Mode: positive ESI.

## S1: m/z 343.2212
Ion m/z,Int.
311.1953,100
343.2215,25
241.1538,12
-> Likely formula C17H30N2O5 ([M+H]+, ion C17H31N2O5+). RT = 6.6 min.
Peak formulas, by exact mass: 343.2215: precursor; 311.1953: C16H27N2O4+ loss of CH4O; 241.1538: C12H21N2O3+

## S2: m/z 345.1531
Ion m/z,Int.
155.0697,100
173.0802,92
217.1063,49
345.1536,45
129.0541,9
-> Ion formula C16H25O8+; adduct and structure open. RT = 6.5 min.
Peak formulas, by exact mass: 345.1536: precursor; 217.1063: C10H17O5+; 173.0802: C8H13O4+; 155.0697: C8H11O3+; 129.0541: C6H9O3+

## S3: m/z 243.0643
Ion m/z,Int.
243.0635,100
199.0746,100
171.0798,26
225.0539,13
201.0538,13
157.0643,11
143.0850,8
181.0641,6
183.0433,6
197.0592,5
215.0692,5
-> Ion formula C14H11O4+; adduct and structure open. RT = 6.0 min.
Peak formulas, by exact mass: 243.0635: precursor; 225.0539: C14H9O3+ loss of H2O; 215.0692: C13H11O3+ loss of CO; 201.0538: C12H9O3+ loss of C2H2O; 199.0746: C13H11O2+ loss of CO2; 197.0592: C13H9O2+ loss of CH2O2; 183.0433: C12H7O2+ loss of C2H4O2; 181.0641: C13H9O+ loss of CH2O3; 171.0798: C12H11O+ loss of C2O3; 157.0643: C11H9O+ loss of C3H2O3; 143.0850: C11H11+ loss of C3O4

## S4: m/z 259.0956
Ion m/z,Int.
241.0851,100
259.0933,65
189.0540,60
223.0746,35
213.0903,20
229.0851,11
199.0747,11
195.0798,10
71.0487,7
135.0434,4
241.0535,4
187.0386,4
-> Level 3: C15H14O4 | [M+H]+ | 3-Hydroxy-beta-lapachone or isomer | CC1(C)OC2=C(CC1O)C(=O)C(=O)c1ccccc12. RT = 5.8 min.
Peak formulas, by exact mass: 259.0933: precursor; 241.0851: C15H13O3+ loss of H2O; 223.0746: C15H11O2+ loss of 2 H2O; 213.0903: C14H13O2+ loss of CH2O2; 199.0747: C13H11O2+ loss of C2H4O2; 195.0798: C14H11O+ loss of CH2O2 + H2O; 189.0540: C11H9O3+ loss of C4H6O; 187.0386: C11H7O3+ loss of C4H8O

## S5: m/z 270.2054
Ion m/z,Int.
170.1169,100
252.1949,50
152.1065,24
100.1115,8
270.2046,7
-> Likely formula C15H27NO3 ([M+H]+, ion C15H28NO3+). RT = 6.6 min.
Peak formulas, by exact mass: 270.2046: precursor; 252.1949: C15H26NO2+ loss of H2O; 170.1169: C9H16NO2+; 152.1065: C9H14NO+; 100.1115: C6H14N+

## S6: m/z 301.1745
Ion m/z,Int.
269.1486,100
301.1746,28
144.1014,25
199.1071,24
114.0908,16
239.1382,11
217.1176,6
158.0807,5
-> Ion formula C14H25N2O5+; adduct and structure open. RT = 6.4 min.
Peak formulas, by exact mass: 301.1746: precursor; 269.1486: C13H21N2O4+ loss of CH4O; 239.1382: C12H19N2O3+ loss of C2H6O2; 217.1176: C9H17N2O4+ loss of C5H8O; 199.1071: C9H15N2O3+; 158.0807: C7H12NO3+; 144.1014: C7H14NO2+; 114.0908: C6H12NO+

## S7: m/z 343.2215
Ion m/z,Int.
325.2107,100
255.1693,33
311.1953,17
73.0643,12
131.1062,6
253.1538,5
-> Likely formula C17H30N2O5 ([M+H]+, ion C17H31N2O5+). RT = 6.0 min.
Possible structures for C17H30N2O5 [M+H]+ (probability): CCCCC12CN3CC(C)(CN(C1)C3C(O)C(O)C(O)CO)C2=O 0.21; none of these 0.79
Peak formulas, by exact mass: 325.2107: C17H29N2O4+ loss of H2O; 311.1953: C16H27N2O4+ loss of CH4O; 255.1693: C13H23N2O3+ loss of C4H8O2; 253.1538: C13H21N2O3+ loss of C4H10O2; 131.1062: C7H15O2+; 73.0643: C4H9O+

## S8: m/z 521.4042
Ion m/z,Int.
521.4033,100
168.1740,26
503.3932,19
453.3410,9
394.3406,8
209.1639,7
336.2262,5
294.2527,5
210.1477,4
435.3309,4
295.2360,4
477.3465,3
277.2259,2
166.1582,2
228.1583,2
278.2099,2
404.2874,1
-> Likely formula C29H52N4O4 ([M+H]+, ion C29H53N4O4+). RT = 6.3 min.
Peak formulas, by exact mass: 521.4033: precursor; 503.3932: C29H51N4O3+ loss of H2O; 453.3410: C24H45N4O4+ loss of C5H8; 435.3309: C24H43N4O3+ loss of C5H10O; 394.3406: C23H44N3O2+; 336.2262: C18H30N3O3+; 295.2360: C17H31N2O2+; 294.2527: C17H32N3O+; 278.2099: C17H28NO2+; 277.2259: C17H29N2O+; 228.1583: C12H22NO3+; 210.1477: C12H20NO2+; 209.1639: C12H21N2O+; 168.1740: C11H22N+; 166.1582: C11H20N+

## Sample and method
Source given for the study: environmental samples
MS platform: LTQ Orbitrap Elite
Sample metadata: material: sea spray aerosol on filter
Title: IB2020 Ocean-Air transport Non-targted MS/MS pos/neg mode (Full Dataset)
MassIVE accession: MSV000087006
